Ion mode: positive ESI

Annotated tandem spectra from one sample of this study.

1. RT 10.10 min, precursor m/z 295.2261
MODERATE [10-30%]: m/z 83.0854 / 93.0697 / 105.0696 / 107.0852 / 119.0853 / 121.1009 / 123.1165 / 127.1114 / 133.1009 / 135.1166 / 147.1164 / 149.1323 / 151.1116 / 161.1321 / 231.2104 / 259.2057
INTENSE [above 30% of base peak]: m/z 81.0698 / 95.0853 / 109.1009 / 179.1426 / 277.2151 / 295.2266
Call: Ion formula C18H31O3+; adduct and structure open. (p = 0.99).
Annotated peaks: 295.2266: precursor; 277.2151: C18H29O2+ loss of H2O; 259.2057: C18H27O+ loss of 2 H2O; 231.2104: C17H27+ loss of CH2O2 + H2O; 179.1426: C12H19O+ loss of C6H12O2; 161.1321: C12H17+ loss of C6H14O3; 151.1116: C10H15O+ loss of C8H16O2; 149.1323: C11H17+ loss of C7H14O3; 147.1164: C11H15+ loss of C7H16O3; 135.1166: C10H15+ loss of C8H16O3; 127.1114: C8H15O+ loss of C10H16O2; 123.1165: C9H15+ loss of C9H16O3; 119.0853: C9H11+ loss of C9H20O3; 109.1009: C8H13+ loss of C10H18O3; 107.0852: C8H11+ loss of C10H20O3; 105.0696: C8H9+ loss of C10H22O3; 95.0853: C7H11+; 93.0697: C7H9+; 83.0854: C6H11+; 81.0698: C6H9+

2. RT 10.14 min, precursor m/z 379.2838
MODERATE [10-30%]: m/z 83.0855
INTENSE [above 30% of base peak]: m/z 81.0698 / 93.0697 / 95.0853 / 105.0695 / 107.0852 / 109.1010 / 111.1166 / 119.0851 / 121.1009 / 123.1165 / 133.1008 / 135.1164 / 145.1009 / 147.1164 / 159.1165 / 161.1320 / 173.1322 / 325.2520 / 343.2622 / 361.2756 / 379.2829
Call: Level 3: related to the [M+H]+ ion of a known compound, CC1=C(CCC(C)CC(=O)O)C2(C)CCCC(C)(C)C2C(=O)C1, with +C3H6O (+58.0419 Da). So [M+H]+ of C23H38O4. The link is tentative.
Annotated peaks: 379.2829: precursor; 343.2622: C23H35O2+ loss of 2 H2O; 173.1322: C13H17+; 161.1320: C12H17+; 147.1164: C11H15+; 135.1164: C10H15+; 123.1165: C9H15+; 119.0851: C9H11+; 111.1166: C8H15+; 109.1010: C8H13+; 107.0852: C8H11+; 105.0695: C8H9+; 95.0853: C7H11+; 93.0697: C7H9+; 83.0855: C6H11+; 81.0698: C6H9+

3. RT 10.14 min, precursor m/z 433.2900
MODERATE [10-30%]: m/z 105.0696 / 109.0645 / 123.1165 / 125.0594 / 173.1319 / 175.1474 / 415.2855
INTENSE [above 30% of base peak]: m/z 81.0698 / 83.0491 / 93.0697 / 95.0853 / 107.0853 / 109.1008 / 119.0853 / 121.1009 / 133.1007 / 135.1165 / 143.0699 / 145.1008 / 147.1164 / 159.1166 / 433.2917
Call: Formula only (level 4): ion C24H42NaO5+; adduct uncertain.
Annotated peaks: 433.2917: precursor; 175.1474: C13H19+; 173.1319: C13H17+; 147.1164: C11H15+; 143.0699: C7H11O3+; 135.1165: C10H15+; 125.0594: C7H9O2+; 123.1165: C9H15+; 119.0853: C9H11+; 109.1008: C8H13+; 109.0645: C7H9O+; 107.0853: C8H11+; 105.0696: C8H9+; 95.0853: C7H11+; 93.0697: C7H9+; 83.0491: C5H7O+; 81.0698: C6H9+

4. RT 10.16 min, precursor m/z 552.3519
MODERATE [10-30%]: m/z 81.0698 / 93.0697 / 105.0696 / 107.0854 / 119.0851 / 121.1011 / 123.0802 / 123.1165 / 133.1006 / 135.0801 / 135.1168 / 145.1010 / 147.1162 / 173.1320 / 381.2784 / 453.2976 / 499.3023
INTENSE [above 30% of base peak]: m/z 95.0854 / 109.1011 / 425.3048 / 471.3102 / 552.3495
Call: Ion C30H50NO8+, likely [M+NH4]+ of C30H46O8; structure open. (p = 0.94).
Annotated peaks: 552.3495: precursor; 471.3102: C29H43O5+ loss of CH7NO3; 453.2976: C29H41O4+ loss of CH9NO4; 425.3048: C28H41O3+ loss of C2H9NO5; 173.1320: C13H17+; 147.1162: C11H15+; 135.1168: C10H15+; 123.1165: C9H15+; 119.0851: C9H11+; 109.1011: C8H13+; 107.0854: C8H11+; 105.0696: C8H9+; 95.0854: C7H11+; 93.0697: C7H9+; 81.0698: C6H9+

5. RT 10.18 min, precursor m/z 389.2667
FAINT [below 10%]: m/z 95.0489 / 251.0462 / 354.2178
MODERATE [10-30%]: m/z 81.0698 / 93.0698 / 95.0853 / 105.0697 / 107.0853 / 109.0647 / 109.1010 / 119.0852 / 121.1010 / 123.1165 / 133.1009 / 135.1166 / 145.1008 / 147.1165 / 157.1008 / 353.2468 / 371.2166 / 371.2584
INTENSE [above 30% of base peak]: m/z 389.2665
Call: Ion formula probably C24H37O4+. (p = 0.80).
Annotated peaks: 389.2665: precursor; 371.2584: C24H35O3+ loss of H2O; 353.2468: C24H33O2+ loss of 2 H2O; 157.1008: C12H13+; 147.1165: C11H15+; 135.1166: C10H15+; 123.1165: C9H15+; 119.0852: C9H11+; 109.1010: C8H13+; 109.0647: C7H9O+; 107.0853: C8H11+; 105.0697: C8H9+; 95.0853: C7H11+; 95.0489: C6H7O+; 93.0698: C7H9+; 81.0698: C6H9+

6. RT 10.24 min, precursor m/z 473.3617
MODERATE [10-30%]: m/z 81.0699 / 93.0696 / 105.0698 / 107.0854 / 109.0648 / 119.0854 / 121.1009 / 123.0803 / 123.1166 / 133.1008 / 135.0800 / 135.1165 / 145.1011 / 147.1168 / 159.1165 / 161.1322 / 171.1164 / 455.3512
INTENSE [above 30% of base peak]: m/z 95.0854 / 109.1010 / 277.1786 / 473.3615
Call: Ion formula C30H49O4+; adduct and structure open. (p = 1.00).
Annotated peaks: 473.3615: precursor; 455.3512: C30H47O3+ loss of H2O; 277.1786: C17H25O3+ loss of C13H24O; 171.1164: C13H15+; 161.1322: C12H17+; 147.1168: C11H15+; 135.1165: C10H15+; 123.1166: C9H15+; 119.0854: C9H11+; 109.1010: C8H13+; 109.0648: C7H9O+; 107.0854: C8H11+; 105.0698: C8H9+; 95.0854: C7H11+; 93.0696: C7H9+; 81.0699: C6H9+

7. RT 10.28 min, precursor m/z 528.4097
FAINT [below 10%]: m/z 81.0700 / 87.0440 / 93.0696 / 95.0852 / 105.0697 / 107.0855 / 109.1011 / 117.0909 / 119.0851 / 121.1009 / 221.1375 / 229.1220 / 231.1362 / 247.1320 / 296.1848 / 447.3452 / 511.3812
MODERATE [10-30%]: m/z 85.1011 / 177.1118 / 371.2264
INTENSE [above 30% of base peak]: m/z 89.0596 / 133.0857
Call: Ion C26H58NO9+, likely [M+NH4]+ of C26H54O9; structure open. (p = 0.98).
Annotated peaks: 371.2264: C16H35O9+ loss of C10H23N; 247.1320: C15H19O3+; 229.1220: C15H17O2+; 177.1118: C8H17O4+; 119.0851: C9H11+; 117.0909: C6H13O2+; 109.1011: C8H13+; 107.0855: C8H11+; 105.0697: C8H9+; 95.0852: C7H11+; 93.0696: C7H9+; 89.0596: C4H9O2+; 87.0440: C4H7O2+; 85.1011: C6H13+; 81.0700: C6H9+
Chance of each structure for C26H54O9 [M+NH4]+: CCCCCCCCCCOCCOCCOCCOCCOCCOCCOCCOCCO, p=46%; CC(C)CCCCCCCOCCOCCOCCOCCOCCOCCOCCOCCO, p=5%; other, p=49%

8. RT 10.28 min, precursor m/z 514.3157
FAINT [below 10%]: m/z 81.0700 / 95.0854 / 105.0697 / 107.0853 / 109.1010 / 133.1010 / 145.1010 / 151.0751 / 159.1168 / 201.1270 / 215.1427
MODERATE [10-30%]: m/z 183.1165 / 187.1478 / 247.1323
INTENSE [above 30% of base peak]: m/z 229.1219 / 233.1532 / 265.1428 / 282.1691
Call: Ion formula C30H44NO6+; adduct and structure open. Likely class: Prenol lipids. (p = 1.00).
Annotated peaks: 282.1691: C15H24NO4+; 265.1428: C15H21O4+; 247.1323: C15H19O3+; 233.1532: C15H21O2+; 229.1219: C15H17O2+; 215.1427: C15H19O+; 201.1270: C14H17O+; 187.1478: C14H19+; 183.1165: C14H15+; 95.0854: C7H11+; 81.0700: C6H9+

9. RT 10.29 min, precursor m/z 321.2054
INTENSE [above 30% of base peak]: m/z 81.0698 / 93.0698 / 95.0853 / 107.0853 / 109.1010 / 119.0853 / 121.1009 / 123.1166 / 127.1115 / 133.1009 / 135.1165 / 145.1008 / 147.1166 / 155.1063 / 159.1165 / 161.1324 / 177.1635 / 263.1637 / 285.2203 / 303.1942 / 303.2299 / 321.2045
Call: Ion formula C19H29O4+; adduct and structure open. (p = 0.99).
Annotated peaks: 321.2045: precursor; 303.1942: C19H27O3+ loss of H2O; 263.1637: C16H23O3+ loss of C3H6O; 177.1635: C13H21+ loss of C6H8O4; 161.1324: C12H17+ loss of C7H12O4; 155.1063: C9H15O2+ loss of C10H14O2; 147.1166: C11H15+ loss of C8H14O4; 135.1165: C10H15+ loss of C9H14O4; 127.1115: C8H15O+ loss of C11H14O3; 123.1166: C9H15+ loss of C10H14O4; 119.0853: C9H11+; 109.1010: C8H13+; 107.0853: C8H11+; 95.0853: C7H11+; 93.0698: C7H9+; 81.0698: C6H9+

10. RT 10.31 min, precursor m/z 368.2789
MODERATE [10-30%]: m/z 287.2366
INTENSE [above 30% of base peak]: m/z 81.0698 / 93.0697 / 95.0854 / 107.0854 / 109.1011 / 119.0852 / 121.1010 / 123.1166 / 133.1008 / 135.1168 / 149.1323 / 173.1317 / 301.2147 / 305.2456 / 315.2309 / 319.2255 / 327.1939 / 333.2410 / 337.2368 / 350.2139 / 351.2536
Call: Ion C21H38NO4+, likely [M+NH4]+ of C21H34O4; structure open. (p = 0.97).
Annotated peaks: 337.2368: C20H33O4+ loss of CH5N; 333.2410: C21H33O3+ loss of H2O + NH3; 319.2255: C20H31O3+ loss of CH7NO; 315.2309: C21H31O2+ loss of 2 H2O + NH3; 301.2147: C20H29O2+ loss of CH9NO2; 287.2366: C20H31O+ loss of CH7NO3; 173.1317: C13H17+ loss of C8H21NO4; 149.1323: C11H17+; 135.1168: C10H15+; 123.1166: C9H15+; 119.0852: C9H11+; 109.1011: C8H13+; 107.0854: C8H11+; 95.0854: C7H11+; 93.0697: C7H9+; 81.0698: C6H9+

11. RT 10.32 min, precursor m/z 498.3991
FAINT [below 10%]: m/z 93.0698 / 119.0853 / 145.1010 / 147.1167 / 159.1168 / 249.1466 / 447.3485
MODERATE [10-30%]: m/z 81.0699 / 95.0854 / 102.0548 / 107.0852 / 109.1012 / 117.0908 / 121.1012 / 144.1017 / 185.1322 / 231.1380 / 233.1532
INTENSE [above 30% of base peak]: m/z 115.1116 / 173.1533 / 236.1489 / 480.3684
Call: Ion formula C25H56NO8+; adduct and structure open. Likely class: Organooxygen compounds. (p = 0.96).
Annotated peaks: 236.1489: C10H22NO5+; 233.1532: C15H21O2+; 231.1380: C15H19O2+; 185.1322: C14H17+; 173.1533: C10H21O2+; 147.1167: C11H15+; 119.0853: C9H11+; 117.0908: C6H13O2+; 115.1116: C7H15O+; 109.1012: C8H13+; 107.0852: C8H11+; 95.0854: C7H11+; 93.0698: C7H9+; 81.0699: C6H9+

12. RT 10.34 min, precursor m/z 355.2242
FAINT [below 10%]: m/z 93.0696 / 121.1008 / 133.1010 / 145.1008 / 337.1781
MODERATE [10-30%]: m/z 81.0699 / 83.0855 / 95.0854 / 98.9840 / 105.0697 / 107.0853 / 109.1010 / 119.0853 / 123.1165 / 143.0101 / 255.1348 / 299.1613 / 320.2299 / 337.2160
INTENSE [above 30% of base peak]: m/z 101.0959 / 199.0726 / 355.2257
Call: Ion C16H36O6P+, likely [M+H]+ of C16H35O6P; structure open. Likely class: Organic phosphoric acids and derivatives. (p = 0.94).
Annotated peaks: 355.2257: precursor; 299.1613: C12H28O6P+ loss of C4H8; 255.1348: C10H24O5P+ loss of C6H12O; 199.0726: C6H16O5P+ loss of C10H20O; 143.0101: C2H8O5P+; 123.1165: C9H15+; 119.0853: C9H11+; 109.1010: C8H13+; 107.0853: C8H11+; 105.0697: C8H9+; 101.0959: C6H13O+; 98.9840: H4O4P+; 95.0854: C7H11+; 93.0696: C7H9+; 83.0855: C6H11+; 81.0699: C6H9+
Chance of each structure for C16H35O6P [M+H]+: CCCCOCCOP(=O)(OCCCC)OCCOCCCC (in silico), p=22%; other, p=78%

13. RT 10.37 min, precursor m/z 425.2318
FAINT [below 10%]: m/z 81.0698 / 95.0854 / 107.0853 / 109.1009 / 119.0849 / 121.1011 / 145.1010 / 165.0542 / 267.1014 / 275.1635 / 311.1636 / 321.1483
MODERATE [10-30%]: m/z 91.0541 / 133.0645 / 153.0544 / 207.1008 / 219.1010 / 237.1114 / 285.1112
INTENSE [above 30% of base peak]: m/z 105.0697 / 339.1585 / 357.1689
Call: Ion formula C26H33O5+; adduct and structure open. (p = 0.99).
Annotated peaks: 357.1689: C21H25O5+ loss of C5H8; 339.1585: C21H23O4+ loss of C5H10O; 321.1483: C21H21O3+ loss of C5H12O2; 311.1636: C20H23O3+ loss of C6H10O2; 285.1112: C17H17O4+ loss of C9H16O; 275.1635: C17H23O3+ loss of C9H10O2; 267.1014: C17H15O3+ loss of C9H18O2; 237.1114: C13H17O4+ loss of C13H16O; 219.1010: C13H15O3+; 207.1008: C12H15O3+; 165.0542: C9H9O3+; 153.0544: C8H9O3+; 133.0645: C9H9O+; 119.0849: C9H11+; 109.1009: C8H13+; 107.0853: C8H11+; 105.0697: C8H9+; 95.0854: C7H11+; 91.0541: C7H7+; 81.0698: C6H9+

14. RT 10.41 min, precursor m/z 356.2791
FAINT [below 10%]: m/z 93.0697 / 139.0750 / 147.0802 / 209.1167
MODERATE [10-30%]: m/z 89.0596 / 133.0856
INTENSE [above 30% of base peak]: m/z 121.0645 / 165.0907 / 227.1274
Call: Ion formula C20H38NO4+; adduct and structure open. (p = 1.00).
Annotated peaks: 227.1274: C12H19O4+ loss of C8H19N; 165.0907: C10H13O2+ loss of C10H25NO2; 139.0750: C8H11O2+; 121.0645: C8H9O+; 93.0697: C7H9+

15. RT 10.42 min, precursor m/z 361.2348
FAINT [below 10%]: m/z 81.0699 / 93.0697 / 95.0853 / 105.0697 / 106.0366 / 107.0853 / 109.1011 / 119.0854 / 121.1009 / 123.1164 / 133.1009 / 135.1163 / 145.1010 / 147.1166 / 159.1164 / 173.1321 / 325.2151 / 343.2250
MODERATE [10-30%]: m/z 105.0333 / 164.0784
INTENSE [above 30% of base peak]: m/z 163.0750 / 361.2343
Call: Ion C20H34NaO4+, likely [M+Na]+ of C20H34O4; structure open. (p = 0.91).
Annotated peaks: 361.2343: precursor; 173.1321: C13H17+ loss of C7H17NaO4; 163.0750: C10H11O2+ loss of C10H23NaO2; 147.1166: C11H15+; 135.1163: C10H15+; 123.1164: C9H15+; 119.0854: C9H11+; 109.1011: C8H13+; 107.0853: C8H11+; 105.0697: C8H9+; 105.0333: C7H5O+; 95.0853: C7H11+; 93.0697: C7H9+; 81.0699: C6H9+

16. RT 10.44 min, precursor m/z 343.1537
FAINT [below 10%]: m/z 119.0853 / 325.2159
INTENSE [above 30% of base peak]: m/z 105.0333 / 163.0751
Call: Ion formula C20H23O5+; adduct and structure open. Likely class: Benzene and substituted derivatives. (p = 1.00).
Annotated peaks: 163.0751: C10H11O2+ loss of C10H12O3; 105.0333: C7H5O+

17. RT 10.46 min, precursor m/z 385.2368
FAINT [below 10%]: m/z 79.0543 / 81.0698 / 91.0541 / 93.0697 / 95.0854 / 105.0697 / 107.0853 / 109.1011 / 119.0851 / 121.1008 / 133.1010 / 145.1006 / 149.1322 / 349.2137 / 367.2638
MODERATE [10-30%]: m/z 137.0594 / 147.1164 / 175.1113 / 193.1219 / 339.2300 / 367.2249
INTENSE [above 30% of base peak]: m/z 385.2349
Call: Ion formula C24H33O4+; adduct and structure open. (p = 1.00).
Annotated peaks: 385.2349: precursor; 367.2249: C24H31O3+ loss of H2O; 339.2300: C23H31O2+ loss of CH2O2; 193.1219: C12H17O2+ loss of C12H16O2; 175.1113: C12H15O+; 149.1322: C11H17+; 147.1164: C11H15+; 137.0594: C8H9O2+; 119.0851: C9H11+; 109.1011: C8H13+; 107.0853: C8H11+; 105.0697: C8H9+; 95.0854: C7H11+; 93.0697: C7H9+; 91.0541: C7H7+; 81.0698: C6H9+; 79.0543: C6H7+

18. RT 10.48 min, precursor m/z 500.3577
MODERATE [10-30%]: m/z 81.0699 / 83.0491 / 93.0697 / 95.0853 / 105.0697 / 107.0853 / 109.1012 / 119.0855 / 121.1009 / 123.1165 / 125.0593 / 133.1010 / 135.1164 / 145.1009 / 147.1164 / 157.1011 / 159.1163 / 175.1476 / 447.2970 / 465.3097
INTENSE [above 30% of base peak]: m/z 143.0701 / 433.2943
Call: Ion C27H50NO7+, likely [M+NH4]+ of C27H46O7; structure open. (p = 0.97).
Annotated peaks: 433.2943: C26H41O5+ loss of CH9NO2; 175.1476: C13H19+; 157.1011: C12H13+; 147.1164: C11H15+; 143.0701: C7H11O3+; 135.1164: C10H15+; 125.0593: C7H9O2+; 123.1165: C9H15+; 119.0855: C9H11+; 109.1012: C8H13+; 107.0853: C8H11+; 105.0697: C8H9+; 95.0853: C7H11+; 93.0697: C7H9+; 83.0491: C5H7O+; 81.0699: C6H9+

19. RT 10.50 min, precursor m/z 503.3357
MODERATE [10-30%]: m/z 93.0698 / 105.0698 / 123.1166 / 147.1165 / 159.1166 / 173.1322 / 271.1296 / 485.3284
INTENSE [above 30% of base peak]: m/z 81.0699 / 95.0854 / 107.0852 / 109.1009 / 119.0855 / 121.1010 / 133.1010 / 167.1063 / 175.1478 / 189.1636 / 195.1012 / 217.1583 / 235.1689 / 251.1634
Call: Ion formula C30H47O6+; adduct and structure open. (p = 1.00).
Annotated peaks: 251.1634: C15H23O3+; 235.1689: C15H23O2+; 217.1583: C15H21O+; 195.1012: C11H15O3+; 189.1636: C14H21+; 175.1478: C13H19+; 173.1322: C13H17+; 167.1063: C10H15O2+; 147.1165: C11H15+; 123.1166: C9H15+; 119.0855: C9H11+; 109.1009: C8H13+; 107.0852: C8H11+; 105.0698: C8H9+; 95.0854: C7H11+; 93.0698: C7H9+; 81.0699: C6H9+

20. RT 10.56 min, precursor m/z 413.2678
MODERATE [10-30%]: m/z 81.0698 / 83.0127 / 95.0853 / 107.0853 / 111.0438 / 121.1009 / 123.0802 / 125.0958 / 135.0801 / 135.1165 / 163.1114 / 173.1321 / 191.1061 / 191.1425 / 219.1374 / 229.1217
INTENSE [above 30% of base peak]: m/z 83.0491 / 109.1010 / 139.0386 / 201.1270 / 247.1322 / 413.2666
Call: Ion formula C26H37O4+; adduct and structure open. Likely class: Prenol lipids. (p = 1.00).
Annotated peaks: 413.2666: precursor; 247.1322: C15H19O3+ loss of C11H18O; 229.1217: C15H17O2+ loss of C11H20O2; 219.1374: C14H19O2+ loss of C12H18O2; 201.1270: C14H17O+; 191.1425: C13H19O+; 191.1061: C12H15O2+; 173.1321: C13H17+; 163.1114: C11H15O+; 139.0386: C7H7O3+; 135.1165: C10H15+; 125.0958: C8H13O+; 111.0438: C6H7O2+; 109.1010: C8H13+; 107.0853: C8H11+; 95.0853: C7H11+; 83.0491: C5H7O+; 83.0127: C4H3O2+; 81.0698: C6H9+
